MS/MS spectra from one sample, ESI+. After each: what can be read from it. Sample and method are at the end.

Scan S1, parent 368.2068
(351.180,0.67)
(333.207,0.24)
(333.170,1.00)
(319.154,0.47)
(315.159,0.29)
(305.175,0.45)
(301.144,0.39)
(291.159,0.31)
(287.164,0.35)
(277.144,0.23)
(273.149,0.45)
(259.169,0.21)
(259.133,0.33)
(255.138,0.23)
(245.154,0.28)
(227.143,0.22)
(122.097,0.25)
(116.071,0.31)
The ion is C19H30NO6+. Retention time: 473 s.
Peak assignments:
227.143 = C16H19O+
245.154 = C16H21O2+
255.138 = C17H19O2+
259.133 = C16H19O3+
259.169 = C17H23O2+
273.149 = C17H21O3+ (C2H9NO3 lost)
277.144 = C16H21O4+ (C3H9NO2 lost)
287.164 = C18H23O3+ (CH7NO3 lost)
291.159 = C17H23O4+ (C2H7NO2 lost)
301.144 = C18H21O4+ (CH9NO2 lost)
305.175 = C18H25O4+ (CH5NO2 lost)
315.159 = C19H23O4+ (2 H2O + NH3 lost)
319.154 = C18H23O5+ (CH7NO lost)
333.170 = C19H25O5+ (H2O + NH3 lost)
351.180 = C19H27O6+ (NH3 lost)

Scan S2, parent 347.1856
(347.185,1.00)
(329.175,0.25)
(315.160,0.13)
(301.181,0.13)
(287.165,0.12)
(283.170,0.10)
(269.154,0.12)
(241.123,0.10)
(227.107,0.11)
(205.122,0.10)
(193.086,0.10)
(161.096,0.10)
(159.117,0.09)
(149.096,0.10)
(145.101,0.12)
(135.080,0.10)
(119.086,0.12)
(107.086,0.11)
The ion is C20H27O5+. Retention time: 475 s.
Peak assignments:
107.086 = C8H11+
119.086 = C9H11+
135.080 = C9H11O+
145.101 = C11H13+
149.096 = C10H13O+
159.117 = C12H15+
161.096 = C11H13O+
193.086 = C11H13O3+
205.122 = C13H17O2+
227.107 = C15H15O2+
241.123 = C16H17O2+
269.154 = C18H21O2+ (C2H6O3 lost)
283.170 = C19H23O2+ (CH2O2 + H2O lost)
287.165 = C18H23O3+ (C2H4O2 lost)
301.181 = C19H25O3+ (CH2O2 lost)
315.160 = C19H23O4+ (CH4O lost)
329.175 = C20H25O4+ (H2O lost)
347.185 = C20H27O5+ (precursor)

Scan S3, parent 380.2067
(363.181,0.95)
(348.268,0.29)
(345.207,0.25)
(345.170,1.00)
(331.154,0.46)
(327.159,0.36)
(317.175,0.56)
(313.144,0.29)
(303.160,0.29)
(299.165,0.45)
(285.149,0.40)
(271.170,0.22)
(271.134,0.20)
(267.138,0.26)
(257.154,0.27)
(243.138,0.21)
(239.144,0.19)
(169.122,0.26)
C20H30NO6+; most likely C20H26O6 as [M+NH4]+. No structure assigned. Retention time: 476 s.
Peak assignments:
169.122 = C10H17O2+
239.144 = C17H19O+
243.138 = C16H19O2+
257.154 = C17H21O2+
267.138 = C18H19O2+
271.134 = C17H19O3+
271.170 = C18H23O2+
285.149 = C18H21O3+ (C2H9NO3 lost)
299.165 = C19H23O3+ (CH7NO3 lost)
303.160 = C18H23O4+ (C2H7NO2 lost)
313.144 = C19H21O4+ (CH9NO2 lost)
317.175 = C19H25O4+ (CH5NO2 lost)
327.159 = C20H23O4+ (2 H2O + NH3 lost)
331.154 = C19H23O5+ (CH7NO lost)
345.170 = C20H25O5+ (H2O + NH3 lost)
363.181 = C20H27O6+ (NH3 lost)

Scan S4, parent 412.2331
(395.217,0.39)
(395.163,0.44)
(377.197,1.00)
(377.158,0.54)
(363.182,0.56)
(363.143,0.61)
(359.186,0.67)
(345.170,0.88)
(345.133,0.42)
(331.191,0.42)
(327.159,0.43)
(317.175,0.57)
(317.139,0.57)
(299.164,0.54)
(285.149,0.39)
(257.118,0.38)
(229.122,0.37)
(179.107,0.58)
C21H34NO7+; most likely C21H30O7 as [M+NH4]+. No structure assigned. Retention time: 476 s.
Peak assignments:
179.107 = C11H15O2+
285.149 = C18H21O3+
299.164 = C19H23O3+
317.139 = C18H21O5+ (C3H13NO2 lost)
317.175 = C19H25O4+ (C2H9NO3 lost)
327.159 = C20H23O4+ (CH11NO3 lost)
331.191 = C20H27O4+ (CH7NO3 lost)
345.170 = C20H25O5+ (CH9NO2 lost)
359.186 = C21H27O5+ (2 H2O + NH3 lost)
363.182 = C20H27O6+ (CH7NO lost)
377.197 = C21H29O6+ (H2O + NH3 lost)

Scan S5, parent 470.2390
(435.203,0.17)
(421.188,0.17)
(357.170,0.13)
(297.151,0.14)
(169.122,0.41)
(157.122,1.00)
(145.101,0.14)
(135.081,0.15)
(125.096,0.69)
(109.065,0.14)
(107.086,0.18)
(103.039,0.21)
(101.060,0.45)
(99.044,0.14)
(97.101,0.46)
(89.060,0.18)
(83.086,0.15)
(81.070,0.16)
C23H36NO9+; most likely C23H32O9 as [M+NH4]+. No structure assigned. Retention time: 477 s.
Peak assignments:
81.070 = C6H9+
83.086 = C6H11+
89.060 = C4H9O2+
97.101 = C7H13+
99.044 = C5H7O2+
101.060 = C5H9O2+
103.039 = C4H7O3+
107.086 = C8H11+
109.065 = C7H9O+
125.096 = C8H13O+
135.081 = C9H11O+
145.101 = C11H13+
157.122 = C9H17O2+
169.122 = C10H17O2+
357.170 = C21H25O5+
435.203 = C23H31O8+ (H2O + NH3 lost)

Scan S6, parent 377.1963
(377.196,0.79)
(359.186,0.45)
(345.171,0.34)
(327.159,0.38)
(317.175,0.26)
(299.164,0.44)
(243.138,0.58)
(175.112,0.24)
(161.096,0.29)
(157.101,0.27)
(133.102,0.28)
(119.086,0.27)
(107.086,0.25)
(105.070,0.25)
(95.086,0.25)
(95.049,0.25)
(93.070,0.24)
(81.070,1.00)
The ion is C21H29O6+. Possibly an in-source product of S4. Retention time: 478 s.
Peak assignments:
81.070 = C6H9+
93.070 = C7H9+
95.049 = C6H7O+
95.086 = C7H11+
105.070 = C8H9+
107.086 = C8H11+
119.086 = C9H11+
133.102 = C10H13+
157.101 = C12H13+
161.096 = C11H13O+
175.112 = C12H15O+
243.138 = C16H19O2+
299.164 = C19H23O3+ (C2H6O3 lost)
317.175 = C19H25O4+ (C2H4O2 lost)
327.159 = C20H23O4+ (CH6O2 lost)
345.171 = C20H25O5+ (CH4O lost)
359.186 = C21H27O5+ (H2O lost)
377.196 = C21H29O6+ (precursor)

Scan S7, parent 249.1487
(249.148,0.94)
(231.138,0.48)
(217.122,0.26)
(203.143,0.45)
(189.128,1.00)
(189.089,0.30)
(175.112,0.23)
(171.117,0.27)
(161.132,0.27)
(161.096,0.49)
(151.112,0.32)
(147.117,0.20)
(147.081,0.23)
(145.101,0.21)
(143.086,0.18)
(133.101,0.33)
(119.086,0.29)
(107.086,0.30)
The ion is C15H21O3+. Retention time: 479 s.
Peak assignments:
107.086 = C8H11+
119.086 = C9H11+
133.101 = C10H13+
143.086 = C11H11+
145.101 = C11H13+
147.081 = C10H11O+
147.117 = C11H15+
151.112 = C10H15O+ (C5H6O2 lost)
161.096 = C11H13O+ (C4H8O2 lost)
161.132 = C12H17+ (C3H4O3 lost)
171.117 = C13H15+ (C2H6O3 lost)
175.112 = C12H15O+ (C3H6O2 lost)
189.128 = C13H17O+ (C2H4O2 lost)
203.143 = C14H19O+ (CH2O2 lost)
217.122 = C14H17O2+ (CH4O lost)
231.138 = C15H19O2+ (H2O lost)
249.148 = C15H21O3+ (precursor)

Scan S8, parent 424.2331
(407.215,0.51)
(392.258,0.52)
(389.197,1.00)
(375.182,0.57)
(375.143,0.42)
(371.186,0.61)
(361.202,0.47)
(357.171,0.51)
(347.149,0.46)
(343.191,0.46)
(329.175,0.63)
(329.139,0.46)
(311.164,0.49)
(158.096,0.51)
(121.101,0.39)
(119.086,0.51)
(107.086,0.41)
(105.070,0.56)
The ion is C22H34NO7+. Retention time: 480 s.
Peak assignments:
105.070 = C8H9+
107.086 = C8H11+
119.086 = C9H11+
121.101 = C9H13+
158.096 = C11H12N+
311.164 = C20H23O3+
329.139 = C19H21O5+ (C3H13NO2 lost)
329.175 = C20H25O4+ (C2H9NO3 lost)
343.191 = C21H27O4+ (CH7NO3 lost)
347.149 = C19H23O6+ (C3H11NO lost)
357.171 = C21H25O5+ (CH9NO2 lost)
361.202 = C21H29O5+ (CH5NO2 lost)
371.186 = C22H27O5+ (2 H2O + NH3 lost)
389.197 = C22H29O6+ (H2O + NH3 lost)

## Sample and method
Source given for the study: Ocean Environmental Samples
MS platform: Q Exactive
Study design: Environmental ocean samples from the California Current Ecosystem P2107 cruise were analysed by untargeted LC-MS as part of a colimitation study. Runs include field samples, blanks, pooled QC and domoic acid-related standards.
Run details: method: Q Exactive
Title: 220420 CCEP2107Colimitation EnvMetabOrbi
